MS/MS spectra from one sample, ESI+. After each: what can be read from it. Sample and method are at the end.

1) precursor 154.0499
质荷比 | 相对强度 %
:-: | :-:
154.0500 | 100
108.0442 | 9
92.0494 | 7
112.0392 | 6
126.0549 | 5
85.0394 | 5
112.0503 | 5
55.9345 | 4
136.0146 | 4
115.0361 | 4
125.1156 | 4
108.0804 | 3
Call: Ion formula C7H8NO3+; adduct and structure open. Retention time: 1.1 min.
Chance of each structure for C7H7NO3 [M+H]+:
- 5-hydroxy-6-methylpyridine-3-carboxylic acid, Cc1ncc(C(=O)O)cc1O (16%)
- 6,7-dioxo-1-azabicyclo[3.2.0]heptane-5-carbaldehyde, O=CC12CCCN1C(=O)C2=O (5%)
- other (79%)

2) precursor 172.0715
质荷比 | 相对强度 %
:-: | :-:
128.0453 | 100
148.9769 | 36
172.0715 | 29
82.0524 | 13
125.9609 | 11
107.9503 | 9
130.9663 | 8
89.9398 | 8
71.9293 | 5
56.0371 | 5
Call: C6H9N3O3, seen as [M+H]+; assigned to Metronidazole, Cc1ncc([N+](=O)[O-])n1CCO. Retention time: 2.5 min.
Chance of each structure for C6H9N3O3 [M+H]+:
- Metronidazole, Cc1ncc([N+](=O)[O-])n1CCO (100%)
- other (0%)

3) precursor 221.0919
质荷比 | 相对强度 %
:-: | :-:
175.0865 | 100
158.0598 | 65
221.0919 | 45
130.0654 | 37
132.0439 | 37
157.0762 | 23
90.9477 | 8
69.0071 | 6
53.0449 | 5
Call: Ion C11H13N2O3+, likely [M+H]+ of C11H12N2O3; structure open. Retention time: 1.8 min.
Chance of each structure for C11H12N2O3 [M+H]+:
- Oxindolylalanine, NC(CC1C(=O)Nc2ccccc21)C(=O)O (58%)
- O=C(O)C1CC2c3ccccc3NOC2N1 (4%)
- 2-(3-amino-2-oxo-3,4-dihydro-1H-quinolin-4-yl)acetic acid, NC1C(=O)Nc2ccccc2C1CC(=O)O (4%)
- O=C(O)C1CC2(O)c3ccccc3NC2N1 (3%)
- other (31%)

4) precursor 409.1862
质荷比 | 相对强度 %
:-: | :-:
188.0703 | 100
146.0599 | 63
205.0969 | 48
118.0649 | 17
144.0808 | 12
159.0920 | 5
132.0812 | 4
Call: Ion formula C22H25N4O4+; adduct and structure open. Class: Indoles and derivatives. Retention time: 2.9 min.
Chance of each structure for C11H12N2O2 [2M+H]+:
- Tryptophan, NC(Cc1c[nH]c2ccccc12)C(=O)O (30%)
- other (70%)

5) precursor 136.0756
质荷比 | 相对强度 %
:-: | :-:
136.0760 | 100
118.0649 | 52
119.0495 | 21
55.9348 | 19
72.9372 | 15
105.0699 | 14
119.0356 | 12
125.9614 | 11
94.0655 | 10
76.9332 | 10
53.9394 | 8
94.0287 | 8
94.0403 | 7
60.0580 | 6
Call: Ion formula C8H10NO+; adduct and structure open. Retention time: 1.2 min.

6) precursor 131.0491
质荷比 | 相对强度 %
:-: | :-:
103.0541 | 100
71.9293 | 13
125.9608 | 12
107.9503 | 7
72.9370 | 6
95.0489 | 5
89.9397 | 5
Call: [M+H-H2O]+ of Cinnamic acid (C9H8O2); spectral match. O=C(O)C=Cc1ccccc1. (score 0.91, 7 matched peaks). Retention time: 1.6 min.

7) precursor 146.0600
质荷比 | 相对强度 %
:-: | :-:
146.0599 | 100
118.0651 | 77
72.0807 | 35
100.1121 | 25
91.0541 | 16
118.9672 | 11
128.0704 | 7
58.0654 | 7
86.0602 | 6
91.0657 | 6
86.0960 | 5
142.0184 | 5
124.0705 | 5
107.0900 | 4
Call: Ion formula C9H8NO+; adduct and structure open. Possibly formed in the source. Retention time: 1.4 min.

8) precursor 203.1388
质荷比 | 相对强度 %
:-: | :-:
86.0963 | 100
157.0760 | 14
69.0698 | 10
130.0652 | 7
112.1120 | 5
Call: Ion C9H19N2O3+, likely [M+H]+ of C9H18N2O3; structure open. Retention time: 1.1 min.
Chance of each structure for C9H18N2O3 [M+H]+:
- Ala-Ile, CCC(C)C(NC(=O)C(C)N)C(=O)O (15%)
- Ala-Leu, CC(C)CC(NC(=O)C(C)N)C(=O)O (4%)
- other (81%)

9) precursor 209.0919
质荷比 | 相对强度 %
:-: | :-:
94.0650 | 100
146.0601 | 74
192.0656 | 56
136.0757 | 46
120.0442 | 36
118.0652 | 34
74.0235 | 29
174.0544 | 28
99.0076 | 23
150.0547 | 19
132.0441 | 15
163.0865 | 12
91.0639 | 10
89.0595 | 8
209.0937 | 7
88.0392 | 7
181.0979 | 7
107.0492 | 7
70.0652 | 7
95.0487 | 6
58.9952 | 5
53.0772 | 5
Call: Level 2: Kynurenine | C10H12N2O3 | [M+H]+ | Nc1ccccc1C(=O)CC(N)C(=O)O. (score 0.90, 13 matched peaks). Retention time: 1.4 min.

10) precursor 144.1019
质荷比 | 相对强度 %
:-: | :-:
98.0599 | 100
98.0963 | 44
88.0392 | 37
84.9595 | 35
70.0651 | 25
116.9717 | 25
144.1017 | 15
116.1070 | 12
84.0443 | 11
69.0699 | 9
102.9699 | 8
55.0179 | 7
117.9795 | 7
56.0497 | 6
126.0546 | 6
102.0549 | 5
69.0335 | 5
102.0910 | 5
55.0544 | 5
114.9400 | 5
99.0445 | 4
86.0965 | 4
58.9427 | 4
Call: Ion formula C7H14NO2+; adduct and structure open. Retention time: 1.3 min.

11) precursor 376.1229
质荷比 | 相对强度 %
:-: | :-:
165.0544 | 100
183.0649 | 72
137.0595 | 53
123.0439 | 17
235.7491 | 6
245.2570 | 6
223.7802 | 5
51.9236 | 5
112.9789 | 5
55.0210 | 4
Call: Ion C15H22NO10+, likely [M+NH4]+ of C15H18O10; structure open. Retention time: 2.1 min.
Chance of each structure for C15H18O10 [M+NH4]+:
- O=C(O)CCc1cc(O)cc(OC2OC(C(=O)O)C(O)C(O)C2O)c1 (8%)
- O=C(CCc1cc(O)cc(O)c1)OC1OC(C(=O)O)C(O)C(O)C1O (in silico) (3%)
- other (89%)

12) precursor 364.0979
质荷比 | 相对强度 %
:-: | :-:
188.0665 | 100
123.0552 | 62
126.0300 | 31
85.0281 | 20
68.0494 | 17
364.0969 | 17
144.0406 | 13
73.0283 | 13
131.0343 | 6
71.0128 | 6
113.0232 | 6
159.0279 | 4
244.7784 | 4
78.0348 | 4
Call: Ion C12H18N3O10+, likely [M+H]+ of C12H17N3O10; structure open. Class: Organooxygen compounds. Retention time: 1.3 min.
Chance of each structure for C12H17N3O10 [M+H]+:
- O=C(O)C1OC(OCCn2c([N+](=O)[O-])cnc2CO)C(O)C(O)C1O (47%)
- O=C(O)C1OC(OCc2ncc([N+](=O)[O-])n2CCO)C(O)C(O)C1O (in silico) (7%)
- other (46%)

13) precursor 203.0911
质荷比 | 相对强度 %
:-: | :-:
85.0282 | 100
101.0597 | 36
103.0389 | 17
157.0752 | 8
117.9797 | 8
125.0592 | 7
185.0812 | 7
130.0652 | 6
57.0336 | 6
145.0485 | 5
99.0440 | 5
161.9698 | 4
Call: Ion formula C9H15O5+; adduct and structure open. Retention time: 3.0 min.

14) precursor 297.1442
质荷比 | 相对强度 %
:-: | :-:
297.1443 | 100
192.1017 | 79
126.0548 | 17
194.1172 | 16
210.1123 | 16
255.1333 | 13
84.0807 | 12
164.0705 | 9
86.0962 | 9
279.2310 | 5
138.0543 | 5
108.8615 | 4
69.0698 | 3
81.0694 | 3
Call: Ion C14H21N2O5+, likely [M+H]+ of C14H20N2O5; structure open. Retention time: 2.5 min.
Chance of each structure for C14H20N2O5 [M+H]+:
- CC(=O)NC(CCCCn1cc(O)c(=O)cc1C)C(=O)O (in silico) (7%)
- CC(=O)NC(CCCCn1ccc(=O)c(O)c1C)C(=O)O (in silico) (5%)
- CC(=O)NC(CCCCNCC(=O)c1ccco1)C(=O)O (in silico) (4%)
- other (84%)

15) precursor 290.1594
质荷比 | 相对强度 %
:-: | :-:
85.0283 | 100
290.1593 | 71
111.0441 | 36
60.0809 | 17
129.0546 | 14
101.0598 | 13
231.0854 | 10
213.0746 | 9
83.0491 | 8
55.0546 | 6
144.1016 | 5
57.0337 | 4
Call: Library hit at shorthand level: CAR 6:1;O2 | C13H23NO6 | [M+H]+. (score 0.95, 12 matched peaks). Retention time: 1.4 min.

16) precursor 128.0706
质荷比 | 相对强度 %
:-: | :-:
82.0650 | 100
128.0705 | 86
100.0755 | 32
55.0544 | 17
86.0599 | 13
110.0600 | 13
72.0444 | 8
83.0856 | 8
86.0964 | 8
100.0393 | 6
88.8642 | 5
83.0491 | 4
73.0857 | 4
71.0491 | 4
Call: Ion formula C6H10NO2+; adduct and structure open. Retention time: 1.8 min.

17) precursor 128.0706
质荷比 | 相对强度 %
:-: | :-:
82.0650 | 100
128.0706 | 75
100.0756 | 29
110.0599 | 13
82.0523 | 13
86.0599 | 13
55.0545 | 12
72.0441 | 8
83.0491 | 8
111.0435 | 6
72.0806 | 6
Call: Ion formula C6H10NO2+; adduct and structure open. Retention time: 1.3 min.

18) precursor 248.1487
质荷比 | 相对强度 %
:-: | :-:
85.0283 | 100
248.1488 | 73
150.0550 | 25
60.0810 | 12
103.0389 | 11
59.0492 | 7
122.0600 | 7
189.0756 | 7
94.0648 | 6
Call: Lipid: CAR 4:0;O (C11H21NO5, [M+H]+). Retention time: 1.1 min.

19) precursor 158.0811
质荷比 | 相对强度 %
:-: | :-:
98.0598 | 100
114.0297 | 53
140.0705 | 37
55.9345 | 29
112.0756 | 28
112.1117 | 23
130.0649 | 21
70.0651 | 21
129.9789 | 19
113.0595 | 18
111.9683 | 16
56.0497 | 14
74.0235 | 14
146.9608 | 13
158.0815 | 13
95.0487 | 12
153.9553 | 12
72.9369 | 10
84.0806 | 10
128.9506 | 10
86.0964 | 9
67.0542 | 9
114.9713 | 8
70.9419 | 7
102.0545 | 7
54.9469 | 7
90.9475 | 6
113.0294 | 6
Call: Ion formula C7H12NO3+; adduct and structure open. Retention time: 2.0 min.

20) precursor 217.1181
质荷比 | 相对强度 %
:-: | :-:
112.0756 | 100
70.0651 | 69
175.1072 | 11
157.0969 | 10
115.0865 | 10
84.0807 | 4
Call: C9H16N2O4, seen as [M+H]+. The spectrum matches 2,5-Bis(acetylamino)pentanoic acid, N(C(C)=O)C(CCCNC(C)=O)C(=O)O (MSI level 2). Retention time: 1.2 min.

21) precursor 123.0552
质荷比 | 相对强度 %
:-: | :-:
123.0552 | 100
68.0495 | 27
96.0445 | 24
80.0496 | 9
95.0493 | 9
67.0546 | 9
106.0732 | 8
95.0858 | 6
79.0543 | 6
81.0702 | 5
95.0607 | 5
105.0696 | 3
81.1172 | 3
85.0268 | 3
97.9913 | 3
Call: Ion formula C6H7N2O+; adduct and structure open. Possibly formed in the source. Retention time: 1.4 min.

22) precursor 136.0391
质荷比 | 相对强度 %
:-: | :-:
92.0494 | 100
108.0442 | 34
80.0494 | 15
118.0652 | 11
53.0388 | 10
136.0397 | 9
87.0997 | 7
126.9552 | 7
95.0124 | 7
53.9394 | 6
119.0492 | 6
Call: Ion formula C7H6NO2+; adduct and structure open. Retention time: 1.1 min.

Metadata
Source: Mus musculus
Instrument: Q Exactive
Extract: 70% methanol
Material: blood serum
Study: BAAT knockout mouse metabolome
